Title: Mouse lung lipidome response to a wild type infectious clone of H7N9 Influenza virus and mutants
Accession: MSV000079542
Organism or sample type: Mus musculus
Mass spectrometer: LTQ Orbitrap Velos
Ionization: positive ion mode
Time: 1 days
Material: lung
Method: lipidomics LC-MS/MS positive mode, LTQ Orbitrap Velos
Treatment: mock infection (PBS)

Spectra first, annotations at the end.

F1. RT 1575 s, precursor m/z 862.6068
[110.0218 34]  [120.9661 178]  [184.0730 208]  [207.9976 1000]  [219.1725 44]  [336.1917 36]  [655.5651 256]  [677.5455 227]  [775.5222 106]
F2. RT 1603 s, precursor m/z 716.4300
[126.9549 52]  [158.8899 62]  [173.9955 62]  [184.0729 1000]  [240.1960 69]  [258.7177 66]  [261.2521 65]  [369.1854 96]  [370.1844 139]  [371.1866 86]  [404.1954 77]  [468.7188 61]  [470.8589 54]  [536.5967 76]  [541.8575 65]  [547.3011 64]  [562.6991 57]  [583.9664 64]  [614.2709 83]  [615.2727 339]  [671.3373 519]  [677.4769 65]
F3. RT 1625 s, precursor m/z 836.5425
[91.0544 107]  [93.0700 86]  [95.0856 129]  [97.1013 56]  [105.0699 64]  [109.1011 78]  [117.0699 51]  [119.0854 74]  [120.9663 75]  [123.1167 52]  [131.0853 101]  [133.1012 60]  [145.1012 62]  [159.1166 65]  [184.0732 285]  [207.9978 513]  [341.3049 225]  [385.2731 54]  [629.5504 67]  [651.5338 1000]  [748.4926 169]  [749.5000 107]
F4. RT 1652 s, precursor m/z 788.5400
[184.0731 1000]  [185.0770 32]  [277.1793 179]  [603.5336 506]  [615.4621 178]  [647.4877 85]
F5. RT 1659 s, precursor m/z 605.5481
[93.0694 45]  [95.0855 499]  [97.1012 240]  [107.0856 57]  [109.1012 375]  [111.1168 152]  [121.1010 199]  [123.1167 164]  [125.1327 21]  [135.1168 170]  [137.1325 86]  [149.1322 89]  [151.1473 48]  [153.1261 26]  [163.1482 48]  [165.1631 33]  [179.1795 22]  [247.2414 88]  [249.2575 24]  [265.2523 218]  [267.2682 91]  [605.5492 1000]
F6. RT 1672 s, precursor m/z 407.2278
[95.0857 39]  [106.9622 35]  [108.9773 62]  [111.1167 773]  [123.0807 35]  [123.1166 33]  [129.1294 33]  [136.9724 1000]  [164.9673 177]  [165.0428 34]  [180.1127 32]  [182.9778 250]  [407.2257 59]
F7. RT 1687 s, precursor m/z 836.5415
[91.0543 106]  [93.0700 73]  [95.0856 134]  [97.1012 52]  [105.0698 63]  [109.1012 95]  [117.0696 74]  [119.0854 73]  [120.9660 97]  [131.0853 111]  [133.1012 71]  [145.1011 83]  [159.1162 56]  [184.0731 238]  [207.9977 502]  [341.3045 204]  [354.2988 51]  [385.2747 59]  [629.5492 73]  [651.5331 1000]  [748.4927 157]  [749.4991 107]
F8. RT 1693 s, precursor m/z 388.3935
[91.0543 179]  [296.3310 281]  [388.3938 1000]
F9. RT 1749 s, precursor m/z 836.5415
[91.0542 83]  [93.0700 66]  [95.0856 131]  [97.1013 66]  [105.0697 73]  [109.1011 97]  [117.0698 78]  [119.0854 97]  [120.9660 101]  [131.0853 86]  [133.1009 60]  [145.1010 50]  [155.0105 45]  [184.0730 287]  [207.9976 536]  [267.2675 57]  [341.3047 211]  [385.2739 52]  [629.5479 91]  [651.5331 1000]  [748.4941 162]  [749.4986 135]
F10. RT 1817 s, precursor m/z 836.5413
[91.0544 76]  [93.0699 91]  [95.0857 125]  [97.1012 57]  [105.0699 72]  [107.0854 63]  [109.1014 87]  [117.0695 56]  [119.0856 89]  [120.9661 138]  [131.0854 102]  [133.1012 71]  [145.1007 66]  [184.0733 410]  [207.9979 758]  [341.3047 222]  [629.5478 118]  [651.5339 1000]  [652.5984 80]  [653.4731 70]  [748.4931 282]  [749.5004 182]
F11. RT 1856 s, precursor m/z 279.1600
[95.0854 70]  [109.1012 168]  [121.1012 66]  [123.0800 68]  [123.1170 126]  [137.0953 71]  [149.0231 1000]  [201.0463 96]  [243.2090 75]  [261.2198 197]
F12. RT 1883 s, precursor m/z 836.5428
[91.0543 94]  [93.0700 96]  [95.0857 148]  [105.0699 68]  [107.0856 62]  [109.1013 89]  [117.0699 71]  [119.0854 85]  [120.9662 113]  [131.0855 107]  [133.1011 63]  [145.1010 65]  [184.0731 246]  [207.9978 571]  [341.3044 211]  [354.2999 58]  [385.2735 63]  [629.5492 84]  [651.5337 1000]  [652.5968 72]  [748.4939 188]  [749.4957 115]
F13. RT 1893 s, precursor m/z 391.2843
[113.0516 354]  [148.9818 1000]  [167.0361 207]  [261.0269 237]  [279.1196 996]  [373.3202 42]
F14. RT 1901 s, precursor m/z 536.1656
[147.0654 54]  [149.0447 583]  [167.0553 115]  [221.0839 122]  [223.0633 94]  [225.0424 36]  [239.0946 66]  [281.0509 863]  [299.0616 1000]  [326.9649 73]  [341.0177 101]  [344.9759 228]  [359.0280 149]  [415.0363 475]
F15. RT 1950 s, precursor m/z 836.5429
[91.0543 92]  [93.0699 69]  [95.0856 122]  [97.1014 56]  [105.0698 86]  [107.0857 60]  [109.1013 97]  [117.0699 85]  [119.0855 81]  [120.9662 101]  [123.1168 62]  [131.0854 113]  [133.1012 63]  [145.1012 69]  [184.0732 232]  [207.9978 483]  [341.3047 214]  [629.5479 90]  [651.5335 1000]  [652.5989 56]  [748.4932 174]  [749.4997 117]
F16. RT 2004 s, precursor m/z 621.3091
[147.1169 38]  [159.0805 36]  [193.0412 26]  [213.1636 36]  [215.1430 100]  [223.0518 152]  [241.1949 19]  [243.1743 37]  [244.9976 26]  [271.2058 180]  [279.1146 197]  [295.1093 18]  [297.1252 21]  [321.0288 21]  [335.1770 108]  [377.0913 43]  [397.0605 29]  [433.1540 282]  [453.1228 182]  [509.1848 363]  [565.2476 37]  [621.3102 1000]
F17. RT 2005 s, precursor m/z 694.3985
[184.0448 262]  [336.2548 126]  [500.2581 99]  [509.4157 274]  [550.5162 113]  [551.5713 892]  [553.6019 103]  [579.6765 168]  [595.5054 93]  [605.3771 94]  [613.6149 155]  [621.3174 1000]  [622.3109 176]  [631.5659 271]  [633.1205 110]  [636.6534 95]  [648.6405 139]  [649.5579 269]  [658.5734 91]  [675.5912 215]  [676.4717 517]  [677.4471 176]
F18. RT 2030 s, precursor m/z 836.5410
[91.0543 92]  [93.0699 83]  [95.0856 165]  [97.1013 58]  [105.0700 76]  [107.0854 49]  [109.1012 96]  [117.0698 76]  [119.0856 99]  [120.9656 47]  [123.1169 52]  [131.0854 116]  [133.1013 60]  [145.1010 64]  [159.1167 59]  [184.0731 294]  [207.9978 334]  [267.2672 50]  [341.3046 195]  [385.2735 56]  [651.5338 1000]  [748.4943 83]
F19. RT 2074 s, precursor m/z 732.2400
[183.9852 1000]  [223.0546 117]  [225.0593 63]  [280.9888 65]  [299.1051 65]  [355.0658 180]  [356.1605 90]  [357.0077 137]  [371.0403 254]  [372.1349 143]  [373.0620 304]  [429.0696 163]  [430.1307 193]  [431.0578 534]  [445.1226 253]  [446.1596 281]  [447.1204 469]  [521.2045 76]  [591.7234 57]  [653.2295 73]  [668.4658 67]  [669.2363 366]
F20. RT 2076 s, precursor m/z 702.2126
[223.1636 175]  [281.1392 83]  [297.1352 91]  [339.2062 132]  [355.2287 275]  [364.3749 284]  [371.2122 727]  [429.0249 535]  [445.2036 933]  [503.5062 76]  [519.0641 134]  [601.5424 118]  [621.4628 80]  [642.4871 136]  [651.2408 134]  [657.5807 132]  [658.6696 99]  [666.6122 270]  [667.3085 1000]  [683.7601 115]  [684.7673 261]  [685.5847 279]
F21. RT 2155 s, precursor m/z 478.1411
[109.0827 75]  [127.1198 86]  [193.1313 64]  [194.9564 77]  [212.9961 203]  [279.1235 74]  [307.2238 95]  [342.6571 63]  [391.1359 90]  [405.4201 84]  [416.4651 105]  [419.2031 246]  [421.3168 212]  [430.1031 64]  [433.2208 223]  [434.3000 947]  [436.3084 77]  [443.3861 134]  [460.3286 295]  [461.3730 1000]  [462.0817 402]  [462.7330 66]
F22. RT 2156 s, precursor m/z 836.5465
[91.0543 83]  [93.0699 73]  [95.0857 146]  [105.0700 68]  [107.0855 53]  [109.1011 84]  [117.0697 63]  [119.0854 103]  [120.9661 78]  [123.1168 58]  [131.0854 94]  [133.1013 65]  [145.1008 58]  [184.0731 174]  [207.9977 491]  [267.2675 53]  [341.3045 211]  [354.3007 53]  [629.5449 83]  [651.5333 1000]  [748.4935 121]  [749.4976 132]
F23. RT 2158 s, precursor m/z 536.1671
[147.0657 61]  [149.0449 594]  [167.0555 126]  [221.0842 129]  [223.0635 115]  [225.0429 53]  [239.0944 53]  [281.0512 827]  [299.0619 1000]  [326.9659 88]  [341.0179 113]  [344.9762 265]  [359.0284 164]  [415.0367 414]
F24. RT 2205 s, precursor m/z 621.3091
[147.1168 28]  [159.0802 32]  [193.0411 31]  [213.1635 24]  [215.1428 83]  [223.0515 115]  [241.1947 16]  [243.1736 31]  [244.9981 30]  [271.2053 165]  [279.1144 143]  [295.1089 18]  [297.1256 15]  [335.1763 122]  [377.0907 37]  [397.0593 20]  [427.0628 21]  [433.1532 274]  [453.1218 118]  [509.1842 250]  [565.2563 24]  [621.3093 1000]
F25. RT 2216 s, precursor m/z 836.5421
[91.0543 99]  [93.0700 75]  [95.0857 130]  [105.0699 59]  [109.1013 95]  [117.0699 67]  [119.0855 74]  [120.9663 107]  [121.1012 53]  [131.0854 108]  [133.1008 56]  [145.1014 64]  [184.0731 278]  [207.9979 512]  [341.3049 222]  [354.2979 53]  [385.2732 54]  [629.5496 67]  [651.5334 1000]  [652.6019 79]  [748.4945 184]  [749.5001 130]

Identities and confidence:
F1 (862.6068): No confident match or formula.
F2 (716.4300): Fragments are those of a phosphatidylcholine. Mass fits PC 32:9, C40H62NO8P, as [M+H]+. Sum composition; the individual chains are not resolved.
Assigned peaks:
  173.9955 C5H5NO4P+
  184.0729 C5H15NO4P+
  240.1960 C14H26NO2+
  369.1854 C26H25O2+
  371.1866 C22H27O5+
F3 (836.5425): Lipid: PS 40:6 (C46H78NO10P, [M+H]+).
Assigned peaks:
  91.0544 C7H7+
  93.0700 C7H9+
  95.0856 C7H11+
  97.1013 C7H13+
  105.0699 C8H9+
  109.1011 C8H13+
  117.0699 C9H9+
  119.0854 C9H11+
  123.1167 C9H15+
  131.0853 C10H11+
  133.1012 C10H13+
  145.1012 C11H13+
  159.1166 C12H15+
  341.3049 C21H41O3+
  629.5504 C41H73O4+
  748.4926 C42H71NO8P+ loss of C4H8O2
F4 (788.5400): Fragments are those of a phosphatidylserine. Mass fits PS 36:2, C42H78NO10P, as [M+H]+. Sum composition; the individual chains are not resolved.
Assigned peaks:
  277.1793 C17H25O3+
  603.5336 C39H71O4+
  647.4877 C39H67O7+
F5 (605.5481): Ion C39H73O4+, likely [M+H-H2O]+ of C39H74O5; structure open. Confidence 0.94.
Assigned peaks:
  93.0694 C7H9+
  95.0855 C7H11+
  97.1012 C7H13+
  107.0856 C8H11+
  109.1012 C8H13+
  111.1168 C8H15+
  121.1010 C9H13+
  123.1167 C9H15+
  125.1327 C9H17+
  135.1168 C10H15+
  137.1325 C10H17+
  149.1322 C11H17+
  151.1473 C11H19+
  163.1482 C12H19+
  165.1631 C12H21+
  179.1795 C13H23+
  247.2414 C18H31+
  249.2575 C18H33+
  265.2523 C18H33O+
  267.2682 C18H35O+
  605.5492 C39H73O4+ (precursor)
F6 (407.2278): Ion C20H39O4S2+, likely [M+H]+ of C20H38O4S2; structure open. Confidence 0.96.
Assigned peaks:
  108.9773 C2H5OS2+
  111.1167 C8H15+
  136.9724 C3H5O2S2+
  164.9673 C4H5O3S2+
  182.9778 C4H7O4S2+
  407.2257 C20H39O4S2+ (precursor)
Chance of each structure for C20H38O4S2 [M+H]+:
  CCCCC(CC)COC(=O)CSSCC(=O)OCC(CC)CCCC, p=0.13
  CC(C)CCCCCOC(=O)CSSCC(=O)OCCCCCC(C)C, p=0.12
  octyl 2-[(2-octoxy-2-oxoethyl)disulfanyl]acetate, CCCCCCCCOC(=O)CSSCC(=O)OCCCCCCCC, p=0.06
  something else, p=0.69
F7 (836.5415): phosphatidylserine; PS 40:6; C46H78NO10P; [M+H]+.
Assigned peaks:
  91.0543 C7H7+
  93.0700 C7H9+
  95.0856 C7H11+
  97.1012 C7H13+
  105.0698 C8H9+
  109.1012 C8H13+
  117.0696 C9H9+
  119.0854 C9H11+
  131.0853 C10H11+
  133.1012 C10H13+
  145.1011 C11H13+
  159.1162 C12H15+
  341.3045 C21H41O3+
  354.2988 C21H40NO3+
  385.2747 C25H37O3+
  629.5492 C41H73O4+
  748.4927 C42H71NO8P+ loss of C4H8O2
F8 (388.3935): [M]+ of C27H50N: N-Benzyldimethylstearyl ammonium, CCCCCCCCCCCCCCCCCC[N+](C)(C)Cc1ccccc1, or an isomer much like it. Class: Benzene and substituted derivatives.
Assigned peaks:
  91.0543 C7H7+
  296.3310 C20H42N+ loss of C7H8
  388.3938 C27H50N+ (precursor)
Chance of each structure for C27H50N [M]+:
  N-Benzyldimethylstearyl ammonium, CCCCCCCCCCCCCCCCCC[N+](C)(C)Cc1ccccc1, p=0.49
  benzyl-methyl-octyl-undecylazanium, CCCCCCCCCCC[N+](C)(CCCCCCCC)Cc1ccccc1, p=0.05
  benzyl-dimethyl-octadecan-3-ylazanium, CCCCCCCCCCCCCCCC(CC)[N+](C)(C)Cc1ccccc1, p=0.04
  something else, p=0.42
F9 (836.5415): Level 3: PS 40:6 | C46H78NO10P | [M+H]+.
Assigned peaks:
  91.0542 C7H7+
  93.0700 C7H9+
  95.0856 C7H11+
  97.1013 C7H13+
  105.0697 C8H9+
  109.1011 C8H13+
  117.0698 C9H9+
  119.0854 C9H11+
  131.0853 C10H11+
  133.1009 C10H13+
  145.1010 C11H13+
  155.0105 C3H8O5P+
  267.2675 C18H35O+
  341.3047 C21H41O3+
  385.2739 C25H37O3+
  629.5479 C41H73O4+
  748.4941 C42H71NO8P+ loss of C4H8O2
F10 (836.5413): [M+H]+ of PS 40:6, C46H78NO10P (rule-based lipid annotation). Only the total of carbons and double bonds is known.
Assigned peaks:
  91.0544 C7H7+
  93.0699 C7H9+
  95.0857 C7H11+
  97.1012 C7H13+
  105.0699 C8H9+
  107.0854 C8H11+
  109.1014 C8H13+
  117.0695 C9H9+
  119.0856 C9H11+
  131.0854 C10H11+
  133.1012 C10H13+
  145.1007 C11H13+
  341.3047 C21H41O3+
  629.5478 C41H73O4+
  653.4731 C34H70O9P+
  748.4931 C42H71NO8P+ loss of C4H8O2
F11 (279.1600): Ion C16H23O4+, likely [M+H]+ of C16H22O4; structure open. Class: Benzene and substituted derivatives.
Assigned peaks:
  95.0854 C7H11+
  109.1012 C8H13+
  121.1012 C9H13+
  123.0800 C8H11O+
  123.1170 C9H15+
  137.0953 C9H13O+
  149.0231 C8H5O3+
Chance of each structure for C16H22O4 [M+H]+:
  Dibutyl phthalate, CCCCOC(=O)c1ccccc1C(=O)OCCCC, p=0.30
  Diisobutyl phthalate, CC(C)COC(=O)c1ccccc1C(=O)OCC(C)C, p=0.05
  something else, p=0.65
F12 (836.5428): PS 40:6, C46H78NO10P, [M+H]+; phosphatidylserine by its class-specific fragments.
Assigned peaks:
  91.0543 C7H7+
  93.0700 C7H9+
  95.0857 C7H11+
  105.0699 C8H9+
  107.0856 C8H11+
  109.1013 C8H13+
  117.0699 C9H9+
  119.0854 C9H11+
  131.0855 C10H11+
  133.1011 C10H13+
  145.1010 C11H13+
  341.3044 C21H41O3+
  354.2999 C21H40NO3+
  385.2735 C25H37O3+
  629.5492 C41H73O4+
  748.4939 C42H71NO8P+ loss of C4H8O2
F13 (391.2843): Unknown.
F14 (536.1656): Unassigned.
F15 (836.5429): Fragments are those of a phosphatidylserine. Mass fits PS 40:6, C46H78NO10P, as [M+H]+.
Assigned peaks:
  91.0543 C7H7+
  93.0699 C7H9+
  95.0856 C7H11+
  97.1014 C7H13+
  105.0698 C8H9+
  107.0857 C8H11+
  109.1013 C8H13+
  117.0699 C9H9+
  119.0855 C9H11+
  123.1168 C9H15+
  131.0854 C10H11+
  133.1012 C10H13+
  145.1012 C11H13+
  341.3047 C21H41O3+
  629.5479 C41H73O4+
  748.4932 C42H71NO8P+ loss of C4H8O2
F16 (621.3091): Ion C33H51O7P2+, likely [M+H]+ of C33H50O7P2; structure open. Confidence 0.96.
Assigned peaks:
  147.1169 C11H15+
  159.0805 C11H11O+
  213.1636 C16H21+
  215.1430 C15H19O+
  223.0518 C11H12O3P+
  241.1949 C18H25+
  243.1743 C17H23O+
  244.9976 C5H11O7P2+
  271.2058 C19H27O+
  279.1146 C15H20O3P+
  295.1093 C15H20O4P+
  297.1252 C15H22O4P+
  321.0288 C11H15O7P2+
  335.1770 C19H28O3P+
  377.0913 C15H23O7P2+
  397.0605 C17H19O7P2+
  433.1540 C19H31O7P2+
  453.1228 C21H27O7P2+
  509.1848 C25H35O7P2+
  565.2476 C29H43O7P2+ loss of C4H8
  621.3102 C33H51O7P2+ (precursor)
Chance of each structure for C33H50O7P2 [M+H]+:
  CC(C)(C)c1ccc(OP2OCC3(CO2)COP(=O)(Oc2ccc(C(C)(C)C)cc2C(C)(C)C)OC3)c(C(C)(C)C)c1, p=0.30
  CC(C)(C)c1ccc(OP2(=O)OCC3(CO2)COP(=O)(c2ccc(C(C)(C)C)cc2C(C)(C)C)OC3)c(C(C)(C)C)c1 (in silico), p=0.04
  something else, p=0.66
F17 (694.3985): Unknown.
F18 (836.5410): [M+H]+ of PS 40:6, C46H78NO10P (rule-based lipid annotation).
Assigned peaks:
  91.0543 C7H7+
  93.0699 C7H9+
  95.0856 C7H11+
  97.1013 C7H13+
  105.0700 C8H9+
  107.0854 C8H11+
  109.1012 C8H13+
  117.0698 C9H9+
  119.0856 C9H11+
  123.1169 C9H15+
  131.0854 C10H11+
  133.1013 C10H13+
  145.1010 C11H13+
  159.1167 C12H15+
  267.2672 C18H35O+
  341.3046 C21H41O3+
  385.2735 C25H37O3+
  748.4943 C42H71NO8P+ loss of C4H8O2
F19 (732.2400): No confident match or formula.
F20 (702.2126): No confident match or formula.
F21 (478.1411): No confident match or formula.
F22 (836.5465): Fragments are those of a phosphatidylserine. Mass fits PS 40:6, C46H78NO10P, as [M+H]+. Sum composition; the individual chains are not resolved.
Assigned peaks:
  91.0543 C7H7+
  93.0699 C7H9+
  95.0857 C7H11+
  105.0700 C8H9+
  107.0855 C8H11+
  109.1011 C8H13+
  117.0697 C9H9+
  119.0854 C9H11+
  123.1168 C9H15+
  131.0854 C10H11+
  133.1013 C10H13+
  145.1008 C11H13+
  267.2675 C18H35O+
  341.3045 C21H41O3+
  354.3007 C21H40NO3+
  748.4935 C42H71NO8P+ loss of C4H8O2
F23 (536.1671): Unassigned.
F24 (621.3091): Ion C33H51O7P2+, likely [M+H]+ of C33H50O7P2; structure open. Confidence 0.96.
Assigned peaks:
  147.1168 C11H15+
  159.0802 C11H11O+
  213.1635 C16H21+
  215.1428 C15H19O+
  223.0515 C11H12O3P+
  241.1947 C18H25+
  243.1736 C17H23O+
  244.9981 C5H11O7P2+
  271.2053 C19H27O+
  279.1144 C15H20O3P+
  295.1089 C15H20O4P+
  297.1256 C15H22O4P+
  377.0907 C15H23O7P2+
  397.0593 C17H19O7P2+
  433.1532 C19H31O7P2+
  453.1218 C21H27O7P2+
  509.1842 C25H35O7P2+
  621.3093 C33H51O7P2+ (precursor)
Chance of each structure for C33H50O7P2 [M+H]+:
  CC(C)(C)c1ccc(OP2OCC3(CO2)COP(=O)(Oc2ccc(C(C)(C)C)cc2C(C)(C)C)OC3)c(C(C)(C)C)c1, p=0.30
  CC(C)(C)c1ccc(OP2(=O)OCC3(CO2)COP(=O)(c2ccc(C(C)(C)C)cc2C(C)(C)C)OC3)c(C(C)(C)C)c1 (in silico), p=0.04
  something else, p=0.66
F25 (836.5421): [M+H]+ of PS 40:6, C46H78NO10P (rule-based lipid annotation). Only the total of carbons and double bonds is known.
Assigned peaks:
  91.0543 C7H7+
  93.0700 C7H9+
  95.0857 C7H11+
  105.0699 C8H9+
  109.1013 C8H13+
  117.0699 C9H9+
  119.0855 C9H11+
  121.1012 C9H13+
  131.0854 C10H11+
  133.1008 C10H13+
  145.1014 C11H13+
  341.3049 C21H41O3+
  629.5496 C41H73O4+
  652.6019 C44H78NO2+
  748.4945 C42H71NO8P+ loss of C4H8O2
